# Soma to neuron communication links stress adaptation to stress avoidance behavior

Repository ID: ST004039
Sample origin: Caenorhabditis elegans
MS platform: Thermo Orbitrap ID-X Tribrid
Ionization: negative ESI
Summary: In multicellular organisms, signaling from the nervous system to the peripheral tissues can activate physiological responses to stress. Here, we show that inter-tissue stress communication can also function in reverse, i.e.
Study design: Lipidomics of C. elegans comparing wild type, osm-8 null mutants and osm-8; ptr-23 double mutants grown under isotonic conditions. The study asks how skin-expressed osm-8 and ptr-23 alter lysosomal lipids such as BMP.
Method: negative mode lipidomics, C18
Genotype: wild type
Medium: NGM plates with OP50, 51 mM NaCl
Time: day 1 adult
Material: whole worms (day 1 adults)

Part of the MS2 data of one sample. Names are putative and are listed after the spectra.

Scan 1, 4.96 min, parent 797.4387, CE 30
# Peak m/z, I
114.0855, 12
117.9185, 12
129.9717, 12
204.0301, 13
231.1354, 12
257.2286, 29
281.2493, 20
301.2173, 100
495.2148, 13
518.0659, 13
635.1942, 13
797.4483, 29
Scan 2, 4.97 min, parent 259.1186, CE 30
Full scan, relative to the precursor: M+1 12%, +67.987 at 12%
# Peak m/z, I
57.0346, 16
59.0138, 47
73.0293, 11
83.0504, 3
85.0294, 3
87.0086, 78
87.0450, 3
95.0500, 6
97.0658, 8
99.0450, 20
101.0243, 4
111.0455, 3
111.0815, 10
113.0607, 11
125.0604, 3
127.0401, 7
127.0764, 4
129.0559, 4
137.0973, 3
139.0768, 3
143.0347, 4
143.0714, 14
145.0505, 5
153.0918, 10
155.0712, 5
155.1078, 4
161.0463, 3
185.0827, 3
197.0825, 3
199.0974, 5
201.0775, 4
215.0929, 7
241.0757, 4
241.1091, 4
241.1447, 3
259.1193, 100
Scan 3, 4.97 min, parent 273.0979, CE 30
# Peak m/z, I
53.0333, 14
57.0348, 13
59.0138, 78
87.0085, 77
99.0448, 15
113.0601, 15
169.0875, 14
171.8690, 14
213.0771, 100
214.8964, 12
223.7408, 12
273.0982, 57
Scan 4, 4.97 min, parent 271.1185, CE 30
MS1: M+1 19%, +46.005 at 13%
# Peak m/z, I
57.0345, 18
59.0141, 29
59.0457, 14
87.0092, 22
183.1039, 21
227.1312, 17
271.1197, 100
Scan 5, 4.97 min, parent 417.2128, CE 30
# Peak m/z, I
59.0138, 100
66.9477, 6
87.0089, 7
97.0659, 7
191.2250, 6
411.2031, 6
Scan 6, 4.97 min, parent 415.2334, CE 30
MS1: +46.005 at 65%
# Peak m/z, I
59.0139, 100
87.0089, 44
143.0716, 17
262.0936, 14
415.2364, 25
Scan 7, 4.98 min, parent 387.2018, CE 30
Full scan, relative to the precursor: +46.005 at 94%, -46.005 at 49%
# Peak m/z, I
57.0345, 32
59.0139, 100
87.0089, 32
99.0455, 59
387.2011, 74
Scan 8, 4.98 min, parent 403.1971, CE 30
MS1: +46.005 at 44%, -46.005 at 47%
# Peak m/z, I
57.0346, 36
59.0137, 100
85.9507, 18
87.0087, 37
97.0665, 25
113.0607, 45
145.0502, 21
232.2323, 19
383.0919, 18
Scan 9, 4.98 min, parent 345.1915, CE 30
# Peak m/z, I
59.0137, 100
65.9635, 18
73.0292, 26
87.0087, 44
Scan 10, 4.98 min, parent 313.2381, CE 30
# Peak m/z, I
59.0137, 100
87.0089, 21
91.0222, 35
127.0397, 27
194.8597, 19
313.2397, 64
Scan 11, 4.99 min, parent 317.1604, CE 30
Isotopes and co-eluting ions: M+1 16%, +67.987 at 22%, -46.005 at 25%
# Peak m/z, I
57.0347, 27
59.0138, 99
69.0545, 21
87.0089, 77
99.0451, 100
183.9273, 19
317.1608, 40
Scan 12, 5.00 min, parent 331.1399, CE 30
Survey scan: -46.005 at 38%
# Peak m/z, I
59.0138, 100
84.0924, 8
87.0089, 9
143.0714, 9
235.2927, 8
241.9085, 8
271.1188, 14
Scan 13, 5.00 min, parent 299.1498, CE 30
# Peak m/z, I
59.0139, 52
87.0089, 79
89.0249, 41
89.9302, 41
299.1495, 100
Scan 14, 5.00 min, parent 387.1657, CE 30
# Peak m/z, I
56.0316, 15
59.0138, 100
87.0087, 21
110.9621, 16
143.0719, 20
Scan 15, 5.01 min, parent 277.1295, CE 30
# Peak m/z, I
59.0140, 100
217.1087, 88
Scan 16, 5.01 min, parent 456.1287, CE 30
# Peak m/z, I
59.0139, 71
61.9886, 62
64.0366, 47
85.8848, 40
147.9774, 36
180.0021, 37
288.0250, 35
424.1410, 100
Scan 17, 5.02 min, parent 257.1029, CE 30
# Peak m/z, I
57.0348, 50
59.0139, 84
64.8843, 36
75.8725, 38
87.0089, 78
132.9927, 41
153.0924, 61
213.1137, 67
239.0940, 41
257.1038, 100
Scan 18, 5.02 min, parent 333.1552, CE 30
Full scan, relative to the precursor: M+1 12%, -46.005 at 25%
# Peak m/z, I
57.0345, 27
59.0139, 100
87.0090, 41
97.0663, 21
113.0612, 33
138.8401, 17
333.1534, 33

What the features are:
1 (797.4387): No annotation.
2 (259.1186): The ion is C12H19O6-. (p = 1.00).
Peak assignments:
259.1193 = precursor
241.1091 = C12H17O5-
215.0929 = C10H15O5-
201.0775 = C9H13O5-
199.0974 = C10H15O4-
197.0825 = C10H13O4-
161.0463 = C6H9O5-
155.1078 = C9H15O2-
155.0712 = C8H11O3-
153.0918 = C9H13O2-
145.0505 = C6H9O4-
143.0714 = C7H11O3-
143.0347 = C6H7O4-
129.0559 = C6H9O3-
127.0764 = C7H11O2-
127.0401 = C6H7O3-
125.0604 = C7H9O2-
113.0607 = C6H9O2-
111.0815 = C7H11O-
101.0243 = C4H5O3-
99.0450 = C5H7O2-
97.0658 = C6H9O-
95.0500 = C6H7O-
87.0450 = C4H7O2-
87.0086 = C3H3O3-
85.0294 = C4H5O2-
73.0293 = C3H5O2-
59.0138 = C2H3O2-
57.0346 = C3H5O-
3 (273.0979): The ion is C12H17O7-.
Peak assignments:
273.0982 = precursor
213.0771 = C10H13O5-
169.0875 = C9H13O3-
113.0601 = C6H9O2-
99.0448 = C5H7O2-
87.0085 = C3H3O3-
59.0138 = C2H3O2-
57.0348 = C3H5O-
4 (271.1185): The ion is C13H19O6-. (p = 0.99).
Peak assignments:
271.1197 = precursor
87.0092 = C3H3O3-
59.0141 = C2H3O2-
57.0345 = C3H5O-
5 (417.2128): The ion is C20H33O9-. (p = 0.97).
Peak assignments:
97.0659 = C6H9O-
87.0089 = C3H3O3-
59.0138 = C2H3O2-
6 (415.2334): The ion is C21H35O8-. (p = 0.98).
Peak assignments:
415.2364 = precursor
143.0716 = C7H11O3-
87.0089 = C3H3O3-
59.0139 = C2H3O2-
7 (387.2018): The ion is C19H31O8-. (p = 1.00).
Peak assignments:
387.2011 = precursor
99.0455 = C5H7O2-
87.0089 = C3H3O3-
59.0139 = C2H3O2-
57.0345 = C3H5O-
8 (403.1971): The ion is C19H31O9-. (p = 0.96).
Peak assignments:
145.0502 = C6H9O4-
113.0607 = C6H9O2-
97.0665 = C6H9O-
87.0087 = C3H3O3-
59.0137 = C2H3O2-
57.0346 = C3H5O-
9 (345.1915): The ion is C17H29O7-.
Peak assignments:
87.0087 = C3H3O3-
73.0292 = C3H5O2-
59.0137 = C2H3O2-
10 (313.2381): The ion is C18H33O4-.
Peak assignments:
313.2397 = precursor
127.0397 = C6H7O3-
87.0089 = C3H3O3-
59.0137 = C2H3O2-
11 (317.1604): The ion is C15H25O7-.
Peak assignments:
317.1608 = precursor
99.0451 = C5H7O2-
87.0089 = C3H3O3-
59.0138 = C2H3O2-
57.0347 = C3H5O-
12 (331.1399): The ion is C15H23O8-. (p = 0.99).
Peak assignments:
271.1188 = C13H19O6-
143.0714 = C7H11O3-
87.0089 = C3H3O3-
59.0138 = C2H3O2-
13 (299.1498): The ion is C15H23O6-.
Peak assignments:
299.1495 = precursor
89.0249 = C3H5O3-
87.0089 = C3H3O3-
59.0139 = C2H3O2-
14 (387.1657): The ion is C18H27O9-. (p = 0.93).
Peak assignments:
143.0719 = C7H11O3-
87.0087 = C3H3O3-
59.0138 = C2H3O2-
15 (277.1295): The ion is C12H21O7-. (p = 0.94).
Peak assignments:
217.1087 = C10H17O5-
59.0140 = C2H3O2-
16 (456.1287): No annotation.
17 (257.1029): The ion is C12H17O6-. (p = 0.97).
Peak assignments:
257.1038 = precursor
213.1137 = C11H17O4-
153.0924 = C9H13O2-
87.0089 = C3H3O3-
59.0139 = C2H3O2-
57.0348 = C3H5O-
18 (333.1552): The ion is C15H25O8-. (p = 0.98).
Peak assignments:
333.1534 = precursor
113.0612 = C6H9O2-
97.0663 = C6H9O-
87.0090 = C3H3O3-
59.0139 = C2H3O2-
57.0345 = C3H5O-
